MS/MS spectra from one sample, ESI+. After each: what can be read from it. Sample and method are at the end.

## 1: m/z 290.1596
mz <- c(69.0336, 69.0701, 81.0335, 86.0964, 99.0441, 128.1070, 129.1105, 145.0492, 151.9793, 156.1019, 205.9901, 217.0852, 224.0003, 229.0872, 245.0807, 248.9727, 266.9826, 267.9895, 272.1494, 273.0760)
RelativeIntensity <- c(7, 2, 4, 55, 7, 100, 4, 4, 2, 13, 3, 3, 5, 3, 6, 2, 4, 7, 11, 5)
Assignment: Likely formula C13H23NO6 ([M+H]+, ion C13H24NO6+). tR 1.4 min.
Peak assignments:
m/z 272.1494 C13H22NO5+ (H2O lost)
m/z 156.1019 C8H14NO2+
m/z 128.1070 C7H14NO+
m/z 99.0441 C5H7O2+
m/z 86.0964 C5H12N+
m/z 69.0336 C4H5O+

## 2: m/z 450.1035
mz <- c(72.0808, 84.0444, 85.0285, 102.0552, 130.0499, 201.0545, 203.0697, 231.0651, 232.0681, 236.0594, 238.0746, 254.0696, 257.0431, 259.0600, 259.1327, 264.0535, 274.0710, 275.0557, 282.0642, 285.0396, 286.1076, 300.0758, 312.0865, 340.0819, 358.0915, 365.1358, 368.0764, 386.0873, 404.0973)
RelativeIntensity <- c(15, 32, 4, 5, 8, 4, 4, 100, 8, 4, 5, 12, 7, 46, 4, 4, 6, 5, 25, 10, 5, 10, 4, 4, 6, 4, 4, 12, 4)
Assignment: Likely formula C20H19NO11 ([M+H]+, ion C20H20NO11+). Likely class: Carboxylic acids and derivatives. tR 2.8 min.
Peak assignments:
m/z 386.0873 C19H16NO8+ (CH2O2 + H2O lost)
m/z 358.0915 C18H16NO7+ (C2H4O4 lost)
m/z 286.1076 C16H16NO4+
m/z 285.0396 C15H9O6+
m/z 275.0557 C14H11O6+
m/z 274.0710 C14H12NO5+
m/z 259.0600 C14H11O5+
m/z 231.0651 C13H11O4+
m/z 203.0697 C12H11O3+
m/z 201.0545 C12H9O3+
m/z 130.0499 C5H8NO3+
m/z 102.0552 C4H8NO2+
m/z 85.0285 C4H5O2+
m/z 84.0444 C4H6NO+
m/z 72.0808 C4H10N+

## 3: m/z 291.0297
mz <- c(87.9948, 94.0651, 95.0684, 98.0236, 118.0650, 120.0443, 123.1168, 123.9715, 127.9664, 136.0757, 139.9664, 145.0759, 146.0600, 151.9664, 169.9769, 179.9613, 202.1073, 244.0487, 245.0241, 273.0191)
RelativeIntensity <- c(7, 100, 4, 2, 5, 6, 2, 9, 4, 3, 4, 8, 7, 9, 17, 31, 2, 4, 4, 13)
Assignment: Likely formula C11H12Cl2N2O3 ([M+H]+, ion C11H13Cl2N2O3+). tR 2.9 min.
Ranked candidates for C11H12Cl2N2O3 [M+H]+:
Nc1ccc(C(=O)C(CO)NC(=O)C(Cl)Cl)cc1 0.13
O=C(NC(CO)C(=O)Nc1ccccc1)C(Cl)Cl (in silico) 0.11
not listed 0.76
Peak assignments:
m/z 273.0191 C11H11Cl2N2O2+ (H2O lost)
m/z 179.9613 C5H4Cl2NO2+
m/z 169.9769 C4H6Cl2NO2+
m/z 151.9664 C4H4Cl2NO+
m/z 146.0600 C9H8NO+
m/z 145.0759 C9H9N2+
m/z 123.9715 C3H4Cl2N+
m/z 120.0443 C7H6NO+
m/z 118.0650 C8H8N+
m/z 94.0651 C6H8N+
m/z 87.9948 C3H3ClN+

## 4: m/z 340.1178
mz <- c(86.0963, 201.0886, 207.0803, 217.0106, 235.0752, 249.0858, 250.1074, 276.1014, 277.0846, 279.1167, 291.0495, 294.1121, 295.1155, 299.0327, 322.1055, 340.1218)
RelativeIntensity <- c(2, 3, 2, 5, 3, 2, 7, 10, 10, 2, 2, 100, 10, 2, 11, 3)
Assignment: Ion formula C19H18NO5+; adduct and structure open. tR 3.2 min.
Peak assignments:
m/z 340.1218 precursor
m/z 294.1121 C18H16NO3+ (CH2O2 lost)
m/z 276.1014 C18H14NO2+ (CH2O2 + H2O lost)

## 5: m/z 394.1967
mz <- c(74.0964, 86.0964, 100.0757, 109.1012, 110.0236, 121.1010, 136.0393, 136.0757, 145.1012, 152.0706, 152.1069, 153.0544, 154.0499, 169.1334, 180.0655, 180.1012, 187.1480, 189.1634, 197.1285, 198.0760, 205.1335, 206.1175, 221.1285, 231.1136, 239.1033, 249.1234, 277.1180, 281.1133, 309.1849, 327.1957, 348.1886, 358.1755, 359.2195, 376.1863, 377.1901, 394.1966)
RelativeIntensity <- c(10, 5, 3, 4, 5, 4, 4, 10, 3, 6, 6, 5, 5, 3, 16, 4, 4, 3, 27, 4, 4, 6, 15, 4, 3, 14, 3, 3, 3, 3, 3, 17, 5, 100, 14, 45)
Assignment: Tentative composition C19H28N3O6+. tR 3.8 min.
Peak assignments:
m/z 394.1966 precursor
m/z 376.1863 C19H26N3O5+ (H2O lost)
m/z 358.1755 C19H24N3O4+ (2 H2O lost)
m/z 249.1234 C13H17N2O3+
m/z 221.1285 C12H17N2O2+
m/z 206.1175 C12H16NO2+
m/z 205.1335 C12H17N2O+
m/z 198.0760 C9H12NO4+
m/z 197.1285 C10H17N2O2+
m/z 187.1480 C14H19+
m/z 180.0655 C9H10NO3+
m/z 154.0499 C7H8NO3+
m/z 153.0544 C8H9O3+
m/z 152.1069 C9H14NO+
m/z 152.0706 C8H10NO2+
m/z 136.0757 C8H10NO+
m/z 110.0236 C5H4NO2+
m/z 86.0964 C5H12N+
m/z 74.0964 C4H12N+

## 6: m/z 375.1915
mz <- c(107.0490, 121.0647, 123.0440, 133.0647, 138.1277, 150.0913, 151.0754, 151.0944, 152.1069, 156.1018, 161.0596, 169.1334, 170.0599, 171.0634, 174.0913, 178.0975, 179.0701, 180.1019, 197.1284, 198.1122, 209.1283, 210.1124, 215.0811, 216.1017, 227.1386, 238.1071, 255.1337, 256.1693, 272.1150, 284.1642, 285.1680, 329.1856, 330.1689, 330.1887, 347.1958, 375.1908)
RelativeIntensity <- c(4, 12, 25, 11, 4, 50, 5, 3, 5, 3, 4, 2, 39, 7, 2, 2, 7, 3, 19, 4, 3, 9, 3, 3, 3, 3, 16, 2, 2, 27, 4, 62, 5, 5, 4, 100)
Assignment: Likely formula C20H26N2O5 ([M+H]+, ion C20H27N2O5+). tR 3.9 min.
Peak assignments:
m/z 375.1908 precursor
m/z 347.1958 C19H27N2O4+ (CO lost)
m/z 330.1689 C19H24NO4+ (CH3NO lost)
m/z 329.1856 C19H25N2O3+ (CH2O2 lost)
m/z 284.1642 C18H22NO2+ (C2H5NO3 lost)
m/z 255.1337 C12H19N2O4+
m/z 238.1071 C12H16NO4+
m/z 227.1386 C11H19N2O3+
m/z 216.1017 C13H14NO2+
m/z 215.0811 C12H11N2O2+
m/z 210.1124 C11H16NO3+
m/z 209.1283 C11H17N2O2+
m/z 198.1122 C10H16NO3+
m/z 197.1284 C10H17N2O2+
m/z 180.1019 C10H14NO2+
m/z 179.0701 C10H11O3+
m/z 170.0599 C11H8NO+
m/z 161.0596 C10H9O2+
m/z 156.1018 C8H14NO2+
m/z 152.1069 C9H14NO+
m/z 151.0754 C9H11O2+
m/z 150.0913 C9H12NO+
m/z 138.1277 C9H16N+
m/z 133.0647 C9H9O+
m/z 123.0440 C7H7O2+
m/z 121.0647 C8H9O+
m/z 107.0490 C7H7O+

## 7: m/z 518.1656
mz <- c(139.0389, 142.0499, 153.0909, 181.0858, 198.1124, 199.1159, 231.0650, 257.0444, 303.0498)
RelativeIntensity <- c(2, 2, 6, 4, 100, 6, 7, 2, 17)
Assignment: The ion is best explained as C25H28NO11+. tR 4.0 min.
Peak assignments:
m/z 303.0498 C15H11O7+
m/z 231.0650 C13H11O4+
m/z 198.1124 C10H16NO3+
m/z 181.0858 C10H13O3+
m/z 153.0909 C9H13O2+

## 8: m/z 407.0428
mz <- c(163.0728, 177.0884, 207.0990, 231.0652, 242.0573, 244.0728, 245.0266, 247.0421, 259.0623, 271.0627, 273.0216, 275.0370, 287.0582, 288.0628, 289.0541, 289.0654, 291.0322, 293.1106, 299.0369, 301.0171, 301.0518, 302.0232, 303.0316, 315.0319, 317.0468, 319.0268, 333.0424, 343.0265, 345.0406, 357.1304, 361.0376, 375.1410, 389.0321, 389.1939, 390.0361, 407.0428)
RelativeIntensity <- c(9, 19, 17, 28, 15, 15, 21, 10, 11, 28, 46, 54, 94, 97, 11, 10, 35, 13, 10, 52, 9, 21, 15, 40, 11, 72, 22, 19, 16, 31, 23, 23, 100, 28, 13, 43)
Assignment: Tentative composition C18H15O9S+. tR 4.3 min.
Peak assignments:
m/z 407.0428 precursor
m/z 389.0321 C18H13O8S+ (H2O lost)
m/z 361.0376 C17H13O7S+ (CH2O2 lost)
m/z 343.0265 C17H11O6S+ (CH2O2 + H2O lost)
m/z 333.0424 C16H13O6S+ (C2H2O3 lost)
m/z 319.0268 C15H11O6S+ (C3H4O3 lost)
m/z 317.0468 C16H13O5S+ (C2H2O4 lost)
m/z 315.0319 C16H11O5S+ (C2H4O4 lost)
m/z 303.0316 C15H11O5S+
m/z 301.0518 C16H13O4S+
m/z 301.0171 C15H9O5S+
m/z 299.0369 C16H11O4S+
m/z 291.0322 C14H11O5S+
m/z 288.0628 C15H12O6+•
m/z 275.0370 C14H11O4S+
m/z 273.0216 C14H9O4S+
m/z 247.0421 C13H11O3S+
m/z 245.0266 C13H9O3S+
m/z 244.0728 C14H12O4+•
m/z 242.0573 C14H10O4+•
m/z 231.0652 C13H11O4+

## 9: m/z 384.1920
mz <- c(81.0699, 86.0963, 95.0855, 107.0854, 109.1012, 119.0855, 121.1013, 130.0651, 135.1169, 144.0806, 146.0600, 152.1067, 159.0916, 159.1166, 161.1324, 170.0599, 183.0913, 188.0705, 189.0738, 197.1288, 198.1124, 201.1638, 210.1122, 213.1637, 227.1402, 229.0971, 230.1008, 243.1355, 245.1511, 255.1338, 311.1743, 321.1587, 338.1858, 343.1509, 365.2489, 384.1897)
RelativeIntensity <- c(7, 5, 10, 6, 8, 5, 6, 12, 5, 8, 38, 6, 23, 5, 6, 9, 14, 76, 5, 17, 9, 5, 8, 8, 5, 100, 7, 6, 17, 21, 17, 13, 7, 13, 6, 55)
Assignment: Likely formula C21H25N3O4 ([M+H]+, ion C21H26N3O4+). tR 4.4 min.
Peak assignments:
m/z 384.1897 precursor
m/z 338.1858 C20H24N3O2+ (CH2O2 lost)
m/z 321.1587 C20H21N2O2+ (CH5NO2 lost)
m/z 311.1743 C19H23N2O2+ (C2H3NO2 lost)
m/z 255.1338 C12H19N2O4+
m/z 229.0971 C13H13N2O2+
m/z 213.1637 C16H21+
m/z 210.1122 C11H16NO3+
m/z 201.1638 C15H21+
m/z 198.1124 C10H16NO3+
m/z 197.1288 C10H17N2O2+
m/z 188.0705 C11H10NO2+
m/z 183.0913 C12H11N2+
m/z 170.0599 C11H8NO+
m/z 161.1324 C12H17+
m/z 159.1166 C12H15+
m/z 159.0916 C10H11N2+
m/z 152.1067 C9H14NO+
m/z 146.0600 C9H8NO+
m/z 144.0806 C10H10N+
m/z 135.1169 C10H15+
m/z 130.0651 C9H8N+
m/z 121.1013 C9H13+
m/z 119.0855 C9H11+
m/z 109.1012 C8H13+
m/z 107.0854 C8H11+
m/z 95.0855 C7H11+
m/z 86.0963 C5H12N+
m/z 81.0699 C6H9+

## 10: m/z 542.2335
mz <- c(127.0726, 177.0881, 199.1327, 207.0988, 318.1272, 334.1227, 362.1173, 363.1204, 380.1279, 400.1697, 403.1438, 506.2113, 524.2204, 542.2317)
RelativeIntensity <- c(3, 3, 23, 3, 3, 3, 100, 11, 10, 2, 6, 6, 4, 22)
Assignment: Formula only (level 4): C26H29F2N7O4, [M+H]+. tR 4.6 min.
Peak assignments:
m/z 542.2317 precursor
m/z 524.2204 C26H28F2N7O3+ (H2O lost)
m/z 506.2113 C26H26F2N7O2+ (2 H2O lost)
m/z 199.1327 C11H19O3+

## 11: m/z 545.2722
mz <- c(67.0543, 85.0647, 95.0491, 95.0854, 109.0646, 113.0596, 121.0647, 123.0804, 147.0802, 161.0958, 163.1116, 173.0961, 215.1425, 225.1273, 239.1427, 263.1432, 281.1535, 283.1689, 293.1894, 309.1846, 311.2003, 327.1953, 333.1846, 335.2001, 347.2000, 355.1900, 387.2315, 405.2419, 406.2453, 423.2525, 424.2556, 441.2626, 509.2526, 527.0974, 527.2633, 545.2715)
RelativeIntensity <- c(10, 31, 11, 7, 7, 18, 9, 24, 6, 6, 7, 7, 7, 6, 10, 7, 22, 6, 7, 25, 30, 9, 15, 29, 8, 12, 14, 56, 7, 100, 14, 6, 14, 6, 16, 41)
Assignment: Ion formula C30H41O9+; adduct and structure open. tR 4.6 min.
Peak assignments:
m/z 545.2715 precursor
m/z 527.2633 C30H39O8+ (H2O lost)
m/z 509.2526 C30H37O7+ (2 H2O lost)
m/z 441.2626 C27H37O5+
m/z 423.2525 C27H35O4+
m/z 405.2419 C27H33O3+
m/z 387.2315 C27H31O2+
m/z 355.1900 C22H27O4+
m/z 347.2000 C24H27O2+
m/z 335.2001 C23H27O2+
m/z 333.1846 C23H25O2+
m/z 327.1953 C21H27O3+
m/z 311.2003 C21H27O2+
m/z 309.1846 C21H25O2+
m/z 293.1894 C21H25O+
m/z 283.1689 C19H23O2+
m/z 281.1535 C19H21O2+
m/z 263.1432 C19H19O+
m/z 239.1427 C17H19O+
m/z 225.1273 C16H17O+
m/z 215.1425 C15H19O+
m/z 173.0961 C12H13O+
m/z 163.1116 C11H15O+
m/z 161.0958 C11H13O+
m/z 147.0802 C10H11O+
m/z 123.0804 C8H11O+
m/z 121.0647 C8H9O+
m/z 113.0596 C6H9O2+
m/z 109.0646 C7H9O+
m/z 95.0854 C7H11+
m/z 95.0491 C6H7O+
m/z 85.0647 C5H9O+
m/z 67.0543 C5H7+

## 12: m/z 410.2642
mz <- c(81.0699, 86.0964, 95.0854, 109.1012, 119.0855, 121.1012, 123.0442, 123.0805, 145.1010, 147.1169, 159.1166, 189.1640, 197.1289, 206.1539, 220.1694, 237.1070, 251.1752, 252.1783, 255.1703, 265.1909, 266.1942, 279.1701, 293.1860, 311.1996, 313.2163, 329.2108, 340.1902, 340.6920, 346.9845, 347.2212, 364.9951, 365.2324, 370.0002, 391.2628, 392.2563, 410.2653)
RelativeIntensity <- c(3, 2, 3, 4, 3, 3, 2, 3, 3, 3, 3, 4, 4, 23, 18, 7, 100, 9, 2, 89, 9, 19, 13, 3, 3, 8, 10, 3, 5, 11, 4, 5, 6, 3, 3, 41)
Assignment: Best formula C21H35N3O5 as [M+H]+; not identified further. tR 4.6 min.
Peak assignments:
m/z 410.2653 precursor
m/z 293.1860 C16H25N2O3+
m/z 279.1701 C15H23N2O3+
m/z 265.1909 C15H25N2O2+
m/z 251.1752 C14H23N2O2+
m/z 220.1694 C14H22NO+
m/z 206.1539 C13H20NO+
m/z 197.1289 C10H17N2O2+
m/z 189.1640 C14H21+
m/z 109.1012 C8H13+

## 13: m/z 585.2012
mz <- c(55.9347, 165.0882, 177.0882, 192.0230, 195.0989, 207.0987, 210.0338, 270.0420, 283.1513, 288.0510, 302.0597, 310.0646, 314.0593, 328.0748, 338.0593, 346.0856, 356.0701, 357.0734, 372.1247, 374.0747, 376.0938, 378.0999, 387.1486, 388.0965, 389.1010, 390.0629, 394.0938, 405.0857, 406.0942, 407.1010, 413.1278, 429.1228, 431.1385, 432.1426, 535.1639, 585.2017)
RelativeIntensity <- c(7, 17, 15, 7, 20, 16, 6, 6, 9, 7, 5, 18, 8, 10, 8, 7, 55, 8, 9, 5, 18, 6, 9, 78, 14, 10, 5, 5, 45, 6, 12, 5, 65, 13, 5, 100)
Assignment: Level 4: C26H27F2N8O6+. tR 4.8 min.
Peak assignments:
m/z 585.2017 precursor
m/z 535.1639 C25H21F2N8O4+ (CH6O2 lost)
m/z 394.0938 C19H13FN5O4+
m/z 177.0882 C7H9N6+
m/z 165.0882 C6H9N6+

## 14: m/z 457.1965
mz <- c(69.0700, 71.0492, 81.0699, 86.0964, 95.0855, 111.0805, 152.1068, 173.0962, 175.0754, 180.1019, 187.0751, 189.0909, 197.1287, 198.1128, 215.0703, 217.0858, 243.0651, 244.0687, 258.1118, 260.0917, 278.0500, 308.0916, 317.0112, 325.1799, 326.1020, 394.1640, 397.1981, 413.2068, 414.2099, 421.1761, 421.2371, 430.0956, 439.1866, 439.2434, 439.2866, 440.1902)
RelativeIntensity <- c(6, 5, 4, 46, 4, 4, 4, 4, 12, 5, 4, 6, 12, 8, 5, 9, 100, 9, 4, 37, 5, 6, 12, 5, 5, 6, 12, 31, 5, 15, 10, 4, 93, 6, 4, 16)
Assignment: Tentative composition C24H29N2O7+. tR 4.8 min.
Peak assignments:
m/z 439.1866 C24H27N2O6+ (H2O lost)
m/z 421.1761 C24H25N2O5+ (2 H2O lost)
m/z 413.2068 C23H29N2O5+ (CO2 lost)
m/z 394.1640 C23H24NO5+ (CH5NO2 lost)
m/z 326.1020 C18H16NO5+
m/z 325.1799 C21H25O3+
m/z 308.0916 C18H14NO4+
m/z 260.0917 C14H14NO4+
m/z 243.0651 C14H11O4+
m/z 217.0858 C13H13O3+
m/z 215.0703 C13H11O3+
m/z 198.1128 C10H16NO3+
m/z 197.1287 C10H17N2O2+
m/z 189.0909 C12H13O2+
m/z 187.0751 C12H11O2+
m/z 180.1019 C10H14NO2+
m/z 175.0754 C11H11O2+
m/z 173.0962 C12H13O+
m/z 152.1068 C9H14NO+
m/z 111.0805 C7H11O+
m/z 95.0855 C7H11+
m/z 86.0964 C5H12N+
m/z 81.0699 C6H9+
m/z 71.0492 C4H7O+
m/z 69.0700 C5H9+

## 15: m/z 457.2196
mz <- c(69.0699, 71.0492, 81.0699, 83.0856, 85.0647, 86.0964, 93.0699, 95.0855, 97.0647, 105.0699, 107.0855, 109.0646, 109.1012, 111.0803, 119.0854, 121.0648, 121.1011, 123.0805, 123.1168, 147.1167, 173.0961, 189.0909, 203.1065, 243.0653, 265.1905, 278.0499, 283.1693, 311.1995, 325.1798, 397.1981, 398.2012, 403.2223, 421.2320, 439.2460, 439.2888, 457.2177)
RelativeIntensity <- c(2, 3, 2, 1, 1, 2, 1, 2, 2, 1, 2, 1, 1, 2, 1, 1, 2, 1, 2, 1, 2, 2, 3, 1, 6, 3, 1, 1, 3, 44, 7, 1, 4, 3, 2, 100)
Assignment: Likely formula C24H34O7 ([M+Na]+, ion C24H34NaO7+). tR 5.0 min.
Peak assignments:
m/z 457.2177 precursor
m/z 397.1981 C22H30NaO5+ (C2H4O2 lost)
m/z 325.1798 C21H25O3+
m/z 203.1065 C13H15O2+
m/z 189.0909 C12H13O2+
m/z 173.0961 C12H13O+
m/z 111.0803 C7H11O+
m/z 107.0855 C8H11+
m/z 95.0855 C7H11+
m/z 81.0699 C6H9+
m/z 71.0492 C4H7O+

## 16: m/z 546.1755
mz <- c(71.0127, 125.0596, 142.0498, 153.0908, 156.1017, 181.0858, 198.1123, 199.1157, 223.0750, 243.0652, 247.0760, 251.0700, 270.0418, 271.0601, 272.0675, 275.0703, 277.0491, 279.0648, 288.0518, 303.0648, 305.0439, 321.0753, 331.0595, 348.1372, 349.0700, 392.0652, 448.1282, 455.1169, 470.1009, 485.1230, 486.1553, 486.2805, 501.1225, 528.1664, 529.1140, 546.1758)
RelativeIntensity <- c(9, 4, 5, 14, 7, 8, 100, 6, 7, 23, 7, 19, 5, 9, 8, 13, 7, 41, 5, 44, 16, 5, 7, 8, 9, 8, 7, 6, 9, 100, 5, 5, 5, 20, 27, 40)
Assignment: Tentative composition C30H28NO9+. Another ion of the same compound would help confirm this. tR 5.1 min.
Peak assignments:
m/z 546.1758 precursor
m/z 528.1664 C30H26NO8+ (H2O lost)
m/z 486.1553 C28H24NO7+ (C2H4O2 lost)
m/z 485.1230 C28H21O8+ (C2H7NO lost)
m/z 349.0700 C20H13O6+
m/z 348.1372 C25H18NO+
m/z 331.0595 C20H11O5+
m/z 321.0753 C19H13O5+
m/z 303.0648 C19H11O4+
m/z 279.0648 C17H11O4+
m/z 277.0491 C17H9O4+
m/z 275.0703 C18H11O3+
m/z 271.0601 C15H11O5+
m/z 251.0700 C16H11O3+
m/z 247.0760 C17H11O2+
m/z 243.0652 C14H11O4+
m/z 223.0750 C15H11O2+
m/z 198.1123 C10H16NO3+
m/z 181.0858 C10H13O3+
m/z 156.1017 C8H14NO2+
m/z 153.0908 C9H13O2+
m/z 142.0498 C6H8NO3+
m/z 125.0596 C7H9O2+
m/z 71.0127 C3H3O2+

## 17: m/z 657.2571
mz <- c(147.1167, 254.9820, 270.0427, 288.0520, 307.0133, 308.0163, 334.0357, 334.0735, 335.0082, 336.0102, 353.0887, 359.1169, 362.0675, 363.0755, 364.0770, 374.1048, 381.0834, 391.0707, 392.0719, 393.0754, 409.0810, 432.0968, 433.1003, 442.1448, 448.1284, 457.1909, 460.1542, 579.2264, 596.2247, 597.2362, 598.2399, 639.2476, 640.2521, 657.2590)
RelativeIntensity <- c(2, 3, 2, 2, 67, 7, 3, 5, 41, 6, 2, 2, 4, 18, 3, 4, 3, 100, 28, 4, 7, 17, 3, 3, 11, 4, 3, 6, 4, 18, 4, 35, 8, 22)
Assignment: Level 4: C32H37FN4O10 | [M+H]+. tR 5.1 min.
Peak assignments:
m/z 657.2590 precursor
m/z 639.2476 C32H36FN4O9+ (H2O lost)
m/z 597.2362 C30H34FN4O8+ (C2H4O2 lost)
m/z 448.1284 C24H19FN3O5+
m/z 432.0968 C20H17FN2O8+•
m/z 391.0707 C18H14FNO8+•
m/z 363.0755 C17H14FNO7+•

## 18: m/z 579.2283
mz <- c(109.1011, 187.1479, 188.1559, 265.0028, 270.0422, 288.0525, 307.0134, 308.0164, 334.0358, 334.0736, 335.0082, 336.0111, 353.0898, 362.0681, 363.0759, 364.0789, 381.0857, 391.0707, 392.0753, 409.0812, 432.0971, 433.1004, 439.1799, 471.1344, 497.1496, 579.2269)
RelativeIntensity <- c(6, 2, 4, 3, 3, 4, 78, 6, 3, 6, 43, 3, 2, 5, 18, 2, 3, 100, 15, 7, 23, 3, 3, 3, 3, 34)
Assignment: Level 4: C28H29F2N8O4+. tR 5.4 min.
Peak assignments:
m/z 579.2269 precursor
m/z 432.0971 C21H13FN6O4+•
m/z 409.0812 C17H10FN8O4+
m/z 188.1559 C9H19FN3+
m/z 109.1011 C8H13+

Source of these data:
Organism: Alternaria
Acquired on: Q Exactive
Preparation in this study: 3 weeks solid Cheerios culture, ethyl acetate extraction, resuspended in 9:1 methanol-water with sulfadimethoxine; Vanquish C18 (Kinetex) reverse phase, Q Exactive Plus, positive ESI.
Material: fungal culture extract
Extract: ethyl acetate
Method: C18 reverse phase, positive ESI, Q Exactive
Time: 3 weeks
Dataset: Chemical and Genetic Fungal Diversity
Tags: LCMS, ALTERNARIA
Repository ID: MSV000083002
